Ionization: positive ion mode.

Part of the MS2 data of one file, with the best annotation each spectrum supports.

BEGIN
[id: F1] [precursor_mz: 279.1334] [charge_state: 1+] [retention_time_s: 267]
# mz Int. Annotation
55.9342 5
56.9646 7
65.0381 17
70.0646 71 C4H8N+
70.9413 4
72.9365 6
91.0537 100 C7H7+
107.0488 11 C7H7O+
116.0703 58 C5H10NO2+
119.0489 13 C8H7O+
136.0756 73 C8H10NO+
178.8927 4
206.8873 4
224.8981 9
END
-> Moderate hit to tyrosyl-proline, NC(Cc1ccc(O)cc1)C(=O)N1CCCC1C(=O)O; C14H18N2O4 as [M+H]+. The formula is firmer than the structure.

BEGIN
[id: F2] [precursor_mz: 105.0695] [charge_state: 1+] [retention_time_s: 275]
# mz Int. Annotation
50.0150 83 C4H2+•
51.0228 100 C4H3+ (C4H6 lost)
53.0020 6
53.0384 28 C4H5+ (C4H4 lost)
55.9341 24
63.0225 4 C5H3+ (C3H6 lost)
65.0017 13
72.9365 12
77.0379 21 C6H5+ (C2H4 lost)
79.0536 64 C6H7+ (C2H2 lost)
90.9472 5
95.0486 93
103.0537 41
105.0695 25 C8H9+ precursor
END
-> Ion formula C8H9+; adduct and structure open. Estimated probability 0.93.

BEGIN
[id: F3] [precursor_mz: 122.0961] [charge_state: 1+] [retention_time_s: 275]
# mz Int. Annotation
50.0150 33 C4H2+•
51.0228 60 C4H3+ (C4H9N lost)
53.0384 14 C4H5+ (C4H7N lost)
59.9300 6
77.0379 11 C6H5+ (C2H7N lost)
79.0536 44 C6H7+ (C2H5N lost)
95.0486 39
103.0538 34
105.0443 15
105.0695 100 C8H9+ (NH3 lost)
END
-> Ion formula C8H12N+; adduct and structure open. Estimated probability 1.00.

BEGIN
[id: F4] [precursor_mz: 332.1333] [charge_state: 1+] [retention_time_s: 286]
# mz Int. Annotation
55.9341 18
57.0332 13 C3H5O+
61.0280 12 C2H5O2+
69.0330 35 C4H5O+
72.0802 14
85.0278 100 C4H5O2+
86.0958 13
97.0280 25 C5H5O2+
107.0487 42 C7H7O+
127.0387 23 C6H7O3+
145.0494 31 C6H9O4+
END
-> Ion formula C14H22NO8+; adduct and structure open. Likely class: Organooxygen compounds. Estimated probability 1.00.

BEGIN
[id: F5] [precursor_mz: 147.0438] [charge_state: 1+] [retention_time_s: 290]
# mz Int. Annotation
65.0381 61 C5H5+ (C4H2O2 lost)
91.0537 100 C7H7+ (C2O2 lost)
92.0570 53
129.0524 87
END
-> Ion formula C9H7O2+; adduct and structure open. Estimated probability 1.00.

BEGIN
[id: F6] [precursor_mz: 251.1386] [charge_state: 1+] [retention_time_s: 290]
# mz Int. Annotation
56.9645 11
65.0382 58 C5H5+
70.0646 14 C4H8N+
91.0537 93 C7H7+
119.0489 40 C8H7O+
147.0439 100 C9H7O2+
END
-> Ion C13H19N2O3+, likely [M+H]+ of C13H18N2O3; structure open. Estimated probability 0.87.
Structure candidates for C13H18N2O3 [M+H]+, most likely first: 1-Coumaroyl-2-hydroxyputrescine, NCCC(O)CNC(=O)C=Cc1ccc(O)cc1 11%; NCC(O)CCNC(=O)C=Cc1ccc(O)cc1 (in silico) 5%; other 84%

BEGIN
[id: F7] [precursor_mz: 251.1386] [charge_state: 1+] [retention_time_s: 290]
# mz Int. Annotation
65.0382 47 C5H5+
70.0646 10 C4H8N+
88.0752 9 C4H10NO+
91.0537 72 C7H7+
105.1018 5 C4H13N2O+
119.0489 34 C8H7O+
147.0439 100 C9H7O2+
204.1018 5 C12H14NO2+ (CH5NO lost)
END
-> Ion C13H19N2O3+, likely [M+H]+ of C13H18N2O3; structure open. Estimated probability 0.87.
Structure candidates for C13H18N2O3 [M+H]+, most likely first: 1-Coumaroyl-2-hydroxyputrescine, NCCC(O)CNC(=O)C=Cc1ccc(O)cc1 11%; NCC(O)CCNC(=O)C=Cc1ccc(O)cc1 (in silico) 5%; other 84%

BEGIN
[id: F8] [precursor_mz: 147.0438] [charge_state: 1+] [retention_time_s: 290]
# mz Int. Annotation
51.0227 6 C4H3+ (C5H4O2 lost)
53.0021 6 C3HO+ (C6H6O lost)
63.0226 7 C5H3+ (C4H4O2 lost)
65.0382 56 C5H5+ (C4H2O2 lost)
74.0144 5
75.0223 8
91.0537 100 C7H7+ (C2O2 lost)
92.0571 4
119.0489 32 C8H7O+ (CO lost)
129.0524 7
END
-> Ion formula C9H7O2+; adduct and structure open. Estimated probability 1.00. Co-elutes with F6, which gives this ion as a fragment: possibly formed in the source.

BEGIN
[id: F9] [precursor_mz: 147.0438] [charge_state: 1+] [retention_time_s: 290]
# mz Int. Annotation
51.0228 14 C4H3+ (C5H4O2 lost)
65.0382 52 C5H5+ (C4H2O2 lost)
91.0537 100 C7H7+ (C2O2 lost)
119.0489 28 C8H7O+ (CO lost)
129.0525 19
END
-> Ion formula C9H7O2+; adduct and structure open. Estimated probability 1.00.

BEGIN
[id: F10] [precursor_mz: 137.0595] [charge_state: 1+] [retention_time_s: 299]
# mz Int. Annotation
51.0228 49 C4H3+ (C4H6O2 lost)
59.9298 92
65.0380 74 C5H5+ (C3H4O2 lost)
66.0459 42
74.0952 31
81.0692 43 C6H9+ (C2O2 lost)
94.0407 100 C6H6O+•
122.0359 52 C7H6O2+•
137.0594 32 C8H9O2+ precursor
END
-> Ion formula C8H9O2+; adduct and structure open. Estimated probability 1.00.

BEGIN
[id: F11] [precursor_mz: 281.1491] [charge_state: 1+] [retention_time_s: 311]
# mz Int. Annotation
63.0225 15 C5H3+
70.0646 8
72.9365 4
78.0458 17 C6H6+•
88.0752 5 C4H10NO+
89.0380 85 C7H5+
105.1019 4 C4H13N2O+
106.0409 4
117.0332 49 C8H5O+
134.0360 8
145.0283 33 C9H5O2+
149.0595 11 C9H9O2+
177.0544 100 C10H9O3+
END
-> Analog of Feruloylputrescine (COc1cc(C=CC(=O)NCCCCN)ccc1O); mass difference +15.9949, +O. Likely C14H20N2O4, observed as [M+H]+. Most simply an extra oxygen (hydroxylated or oxidized form), position undetermined.

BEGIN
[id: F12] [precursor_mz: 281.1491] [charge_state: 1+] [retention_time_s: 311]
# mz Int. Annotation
55.9342 10
63.0226 16 C5H3+
72.9365 26
78.0458 18 C6H6+•
89.0380 92 C7H5+
90.9472 9
117.0332 48 C8H5O+
134.0360 9
145.0283 33 C9H5O2+
149.0596 12 C9H9O2+
177.0545 100 C10H9O3+
180.8880 14
208.8828 11
226.8933 22
END
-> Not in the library, but it fragments like Feruloylputrescine (COc1cc(C=CC(=O)NCCCCN)ccc1O) offset by +15.9949 = +O. Ion C14H21N2O4+, neutral C14H20N2O4. Suggests an extra oxygen (hydroxylated or oxidized form). Treat the relationship as a lead only.

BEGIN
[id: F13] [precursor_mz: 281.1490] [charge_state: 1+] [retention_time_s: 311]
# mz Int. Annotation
63.0225 15 C5H3+
70.0646 7
72.9365 9
78.0458 17 C6H6+•
88.0751 5 C4H10NO+
89.0380 83 C7H5+
106.0409 5
117.0331 50 C8H5O+
134.0360 8
145.0282 33 C9H5O2+
149.0596 11 C9H9O2+
177.0544 100 C10H9O3+
180.8879 5
226.8931 9
END
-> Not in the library, but it fragments like Feruloylputrescine (COc1cc(C=CC(=O)NCCCCN)ccc1O) offset by +15.9949 = +O. Likely C14H20N2O4, observed as [M+H]+. Probably an extra oxygen (hydroxylated or oxidized form); the site is not known. The scaffold is a hypothesis.

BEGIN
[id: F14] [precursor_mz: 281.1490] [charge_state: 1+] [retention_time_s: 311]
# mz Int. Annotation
55.9341 16
63.0225 15 C5H3+
72.9365 41
78.0458 18 C6H6+•
89.0380 80 C7H5+
90.9472 16
117.0331 44 C8H5O+
145.0282 30 C9H5O2+
177.0544 100 C10H9O3+
180.8879 22
197.8906 10
208.8828 20
215.9011 10
226.8932 38
END
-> Ion C14H21N2O4+, likely [M+H]+ of C14H20N2O4; structure open. Estimated probability 0.99.
Structure candidates for C14H20N2O4 [M+H]+, most likely first: COc1cc(C=CC(=O)NCC(O)CCN)ccc1O 21%; COc1cc(C=CC(O)=NCCC(O)CN)ccc1O 14%; COc1cc(C=CC(=O)N(O)CCCCN)ccc1O 3%; other 62%

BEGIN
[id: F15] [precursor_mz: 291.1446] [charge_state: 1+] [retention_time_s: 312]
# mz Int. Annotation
51.9398 16
55.9341 7
56.9645 11
65.0382 34 C5H5+
69.0442 8 C3H5N2+
91.0537 100 C7H7+
110.0709 16 C5H8N3+
119.0489 65 C8H7O+
127.0976 44 C5H11N4+
147.0439 75 C9H7O2+
212.1996 11
213.1018 12 C13H13N2O+ (CH6N2O2 lost)
255.1235 39 C14H15N4O+ (2 H2O lost)
273.1343 32 C14H17N4O2+ (H2O lost)
END
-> Best ion formula, uncertain: C14H19N4O3+. Estimated probability 0.76.

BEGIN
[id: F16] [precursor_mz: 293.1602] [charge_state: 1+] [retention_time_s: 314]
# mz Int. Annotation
65.0381 30 C5H5+
70.0646 20 C4H8N+
91.0537 84 C7H7+
112.0866 8 C5H10N3+
119.0489 56 C8H7O+
129.1132 9 C5H13N4+
147.0439 100 C9H7O2+
216.1016 6 C13H14NO2+ (CH7N3O lost)
275.1502 12 C14H19N4O2+ (H2O lost)
293.1602 11 C14H21N4O3+ precursor
END
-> Ion C14H21N4O3+, likely [M+H]+ of C14H20N4O3; structure open. Likely class: Cinnamic acids and derivatives. Estimated probability 0.99.

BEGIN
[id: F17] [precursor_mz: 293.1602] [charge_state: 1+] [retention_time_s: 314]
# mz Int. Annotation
55.9342 13
56.9645 13
65.0381 37 C5H5+
70.0645 23 C4H8N+
72.9365 10
91.0537 100 C7H7+
119.0488 59 C8H7O+
147.0438 98 C9H7O2+
224.8978 13
234.8822 12
252.8929 12
275.1496 10 C14H19N4O2+ (H2O lost)
293.1608 13 C14H21N4O3+ precursor
END
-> Ion C14H21N4O3+, likely [M+H]+ of C14H20N4O3; structure open. Likely class: Cinnamic acids and derivatives. Estimated probability 0.98.

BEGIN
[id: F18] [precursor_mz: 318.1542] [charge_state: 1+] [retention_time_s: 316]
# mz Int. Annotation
53.0384 11 C4H5+
57.0332 12 C3H5O+
61.0281 9 C2H5O2+
69.0330 30 C4H5O+
81.0329 10 C5H5O+
85.0278 100 C4H5O2+
91.0538 8
95.0487 12
97.0280 24 C5H5O2+
103.0539 10
121.0645 66 C8H9O+
127.0387 22 C6H7O3+
145.0495 24 C6H9O4+
187.0755 9 C12H11O2+
END
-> Salidroside, C14H20O7, [M+NH4]+, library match (level 2). SMILES OCC1OC(OCCc2ccc(O)cc2)C(O)C(O)C1O Ambiguous: 2-[4-(2-hydroxyethyl)phenoxy]-6-(hydroxymethyl)oxane-3,4,5-triol (OCCc1ccc(OC2OC(CO)C(O)C(O)C2O)cc1) fits too. (Organooxygen compounds)

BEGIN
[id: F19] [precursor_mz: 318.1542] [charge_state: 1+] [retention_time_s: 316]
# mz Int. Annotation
55.9342 17
61.0280 13 C2H5O2+
69.0330 28 C4H5O+
70.0646 12
84.0438 31
85.0278 100 C4H5O2+
86.0959 17
95.0486 13 C6H7O+
97.0281 19 C5H5O2+
102.0545 20
121.0645 66 C8H9O+
127.0387 17 C6H7O3+
145.0493 22 C6H9O4+
159.0759 21
END
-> Ion formula C14H24NO7+; adduct and structure open. Likely class: Organooxygen compounds. Estimated probability 1.00.

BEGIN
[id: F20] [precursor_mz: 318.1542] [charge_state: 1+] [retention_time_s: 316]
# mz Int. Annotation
53.0384 9 C4H5+
57.0333 8 C3H5O+
61.0280 13 C2H5O2+
69.0330 25 C4H5O+
81.0329 9 C5H5O+
84.0438 11
85.0278 100 C4H5O2+
86.0958 8
95.0485 9 C6H7O+
97.0280 21 C5H5O2+
121.0645 62 C8H9O+
127.0387 16 C6H7O3+
145.0494 22 C6H9O4+
159.0755 8
END
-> Ion formula C14H24NO7+; adduct and structure open. Estimated probability 1.00.

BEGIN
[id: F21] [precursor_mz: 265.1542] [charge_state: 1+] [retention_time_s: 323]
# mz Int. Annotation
63.0225 19 C5H3+
72.0802 7 C4H10N+ (*CCCCN)
78.0458 17 C6H6+•
89.0380 86 C7H5+
95.0486 5 C6H7O+
105.0331 4 C7H5O+
117.0331 38 C8H5O+
134.0360 8
145.0282 30 C9H5O2+
149.0595 8 C9H9O2+ (*C=Cc1ccc(O)c(OC)c1)
177.0544 100 C10H9O3+ feruloyl acylium
END
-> Neutral formula C14H20N2O3 ([M+H]+); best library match Feruloylputrescine, SMILES COc1cc(C=CC(=O)NCCCCN)ccc1O. No standard was run, so an isomer is possible.

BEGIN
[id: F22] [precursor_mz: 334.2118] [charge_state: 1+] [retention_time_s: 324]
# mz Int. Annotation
56.9645 6
65.0381 13 C5H5+
91.0537 69 C7H7+
114.0909 8 C6H12NO+
119.0489 51 C8H7O+
147.0439 100 C9H7O2+
188.1756 14 C9H22N3O+
204.1017 76 C12H14NO2+
334.2119 30 C18H28N3O3+ precursor
END
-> Ion C18H28N3O3+, likely [M+H]+ of C18H27N3O3; structure open. Estimated probability 0.94.
Structure candidates for C18H27N3O3 [M+H]+, most likely first: CC(=O)NCCCCNCCCNC(=O)C=Cc1ccc(O)cc1 (in silico) 16%; CC(=O)NCCCNCCCCNC(=O)C=Cc1ccc(O)cc1 (in silico) 8%; other 76%

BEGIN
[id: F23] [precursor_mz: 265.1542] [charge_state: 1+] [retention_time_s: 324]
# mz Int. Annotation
56.9645 10
63.0225 18 C5H3+
72.0802 9 C4H10N+ (*CCCCN)
78.0458 17 C6H6+•
89.0380 89 C7H5+
91.0538 8 C7H7+ benzyl/tropylium
95.0486 6 C6H7O+
117.0331 45 C8H5O+
134.0358 8
145.0283 27 C9H5O2+
149.0596 7 C9H9O2+ (*C=Cc1ccc(O)c(OC)c1)
177.0545 100 C10H9O3+ feruloyl acylium
END
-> Neutral formula C14H20N2O3 ([M+H]+); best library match Feruloylputrescine, SMILES COc1cc(C=CC(=O)NCCCCN)ccc1O.

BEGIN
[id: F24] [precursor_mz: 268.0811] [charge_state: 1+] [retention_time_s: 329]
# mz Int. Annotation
55.9342 17
65.0381 22 C5H5+
74.0593 12 C3H8NO+
91.0537 100 C7H7+
95.0486 20 C6H7O+
107.0487 20 C7H7O+
119.0489 22 C8H7O+
124.0391 14 C6H6NO2+
134.0599 20 C8H8NO+
136.0617 62
136.0755 78 C8H10NO+
162.0546 28 C9H8NO2+
204.0651 23 C11H10NO3+ (CH2O2 + H2O lost)
222.0760 17 C11H12NO4+ (CH2O2 lost)
END
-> Ion C12H14NO6+, likely [M+H]+ of C12H13NO6; structure open. Estimated probability 0.94.

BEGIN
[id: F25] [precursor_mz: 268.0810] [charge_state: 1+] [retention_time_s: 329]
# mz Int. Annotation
65.0381 22 C5H5+
74.0594 26 C3H8NO+
91.0537 100 C7H7+
95.0487 18 C6H7O+
107.0487 22 C7H7O+
119.0489 20 C8H7O+
121.0839 15
124.0391 22 C6H6NO2+
134.0599 19 C8H8NO+
136.0618 29
136.0756 73 C8H10NO+
162.0547 22 C9H8NO2+
204.0654 21 C11H10NO3+ (CH2O2 + H2O lost)
222.0757 18 C11H12NO4+ (CH2O2 lost)
END
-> Ion C12H14NO6+, likely [M+H]+ of C12H13NO6; structure open. Estimated probability 0.94.

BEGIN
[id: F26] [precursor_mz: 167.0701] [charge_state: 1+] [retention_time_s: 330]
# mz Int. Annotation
51.0228 10 C4H3+
53.0020 4 C3HO+
55.9342 4
57.9345 64
58.9423 18
63.0225 6 C5H3+
65.0382 52 C5H5+
75.9448 10
79.0536 4 C6H7+ (C3H4O3 lost)
95.0487 6 C6H7O+ (C3H4O2 lost)
104.9478 8
110.0358 11 C6H6O2+•
111.0436 8 C6H7O2+ (C3H4O lost)
121.0282 100 C7H5O2+ (C2H6O lost)
END
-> Ion C9H11O3+, likely [M+H]+ of C9H10O3; structure open. Estimated probability 0.96.
Structure candidates for C9H10O3 [M+H]+, most likely first: Ethyl salicylate, CCOC(=O)c1ccccc1O 27%; 2-Ethoxybenzoic acid, CCOc1ccccc1C(=O)O 16%; other 57%

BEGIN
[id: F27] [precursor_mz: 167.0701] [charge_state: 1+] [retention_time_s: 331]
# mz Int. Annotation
55.9342 10
57.9345 62
58.9423 17
63.0226 6 C5H3+
65.0381 55 C5H5+
75.9447 9
91.9398 6
93.9555 6
95.0488 7 C6H7O+ (C3H4O2 lost)
104.9477 10
106.9634 7
110.0359 7
111.0436 10 C6H7O2+ (C3H4O lost)
121.0281 100 C7H5O2+ (C2H6O lost)
END
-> Ion C9H11O3+, likely [M+H]+ of C9H10O3; structure open. Estimated probability 0.96.
Structure candidates for C9H10O3 [M+H]+, most likely first: Ethyl salicylate, CCOC(=O)c1ccccc1O 27%; 2-Ethoxybenzoic acid, CCOc1ccccc1C(=O)O 16%; other 57%

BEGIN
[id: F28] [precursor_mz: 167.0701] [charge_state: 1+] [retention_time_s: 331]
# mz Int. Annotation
51.0229 6 C4H3+
55.9342 10
57.9345 73
58.9423 23
65.0381 56 C5H5+
75.9448 13
91.0536 7 C7H7+ (C2H4O3 lost)
91.9398 6
93.9555 6
95.0487 8 C6H7O+ (C3H4O2 lost)
104.9478 9
106.9633 8
111.0438 7 C6H7O2+ (C3H4O lost)
121.0281 100 C7H5O2+ (C2H6O lost)
END
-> Ion C9H11O3+, likely [M+H]+ of C9H10O3; structure open. Estimated probability 0.96.
Structure candidates for C9H10O3 [M+H]+, most likely first: Ethyl salicylate, CCOC(=O)c1ccccc1O 27%; 2-Ethoxybenzoic acid, CCOc1ccccc1C(=O)O 16%; other 57%

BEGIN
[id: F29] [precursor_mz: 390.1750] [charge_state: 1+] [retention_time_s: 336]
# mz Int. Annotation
67.0537 6 C5H7+
69.0330 5 C4H5O+
85.0279 16 C4H5O2+
109.1009 5 C8H13+
119.0852 4 C9H11+
122.0723 4
137.0960 11 C9H13O+
165.0909 100 C10H13O2+
193.0858 29 C11H13O3+
211.0963 24 C11H15O4+
END
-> Ion C17H28NO9+, likely [M+NH4]+ of C17H24O9; structure open. Likely class: Organooxygen compounds. Estimated probability 0.99.

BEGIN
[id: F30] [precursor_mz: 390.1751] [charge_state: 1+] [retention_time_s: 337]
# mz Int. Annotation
67.0538 5 C5H7+
69.0330 5 C4H5O+
85.0278 16 C4H5O2+
109.1008 4 C8H13+
119.0852 4 C9H11+
137.0960 10 C9H13O+
147.0802 4 C10H11O+
165.0909 100 C10H13O2+
193.0858 31 C11H13O3+
211.0962 26 C11H15O4+
END
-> Ion C17H28NO9+, likely [M+NH4]+ of C17H24O9; structure open. Likely class: Organooxygen compounds. Estimated probability 0.99.
